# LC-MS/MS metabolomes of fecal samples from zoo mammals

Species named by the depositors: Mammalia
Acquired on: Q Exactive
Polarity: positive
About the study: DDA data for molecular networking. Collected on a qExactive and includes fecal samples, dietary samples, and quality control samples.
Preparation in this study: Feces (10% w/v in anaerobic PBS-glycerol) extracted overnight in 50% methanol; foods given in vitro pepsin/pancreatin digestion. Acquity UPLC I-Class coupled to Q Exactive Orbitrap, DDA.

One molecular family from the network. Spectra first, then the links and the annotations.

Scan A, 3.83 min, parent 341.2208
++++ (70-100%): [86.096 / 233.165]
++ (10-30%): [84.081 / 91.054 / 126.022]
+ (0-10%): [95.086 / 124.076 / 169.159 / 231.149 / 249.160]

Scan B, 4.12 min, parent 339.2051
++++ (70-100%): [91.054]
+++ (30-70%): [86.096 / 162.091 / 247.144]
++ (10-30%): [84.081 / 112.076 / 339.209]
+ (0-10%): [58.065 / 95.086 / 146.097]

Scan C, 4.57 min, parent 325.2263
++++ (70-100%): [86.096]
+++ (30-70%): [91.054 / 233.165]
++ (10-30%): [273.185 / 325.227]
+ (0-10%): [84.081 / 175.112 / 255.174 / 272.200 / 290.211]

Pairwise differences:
A vs C: delta m/z 15.994, +O
B vs C: delta m/z 13.979, +O -H2

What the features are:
C: Formula C21H29N2O, ion [M]+. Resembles Denatonium (c1ccccc1C[N+](CC)(CC)CC(=O)Nc1c(C)cccc1C) but not peak for peak; possibly an isomer. Compound class: Carboxylic acids and derivatives.
A: The ion is C21H29N2O2+.
B: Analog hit: Denatonium | CC[N+](CC)(CC(=O)Nc1c(C)cccc1C)Cc1ccccc1 | [M]+ | delta +13.9793 | +O -H2. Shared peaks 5, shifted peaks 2. Ion formula C21H27N2O2+. Likely change: CH2 oxidized to a carbonyl. The scaffold is a hypothesis.
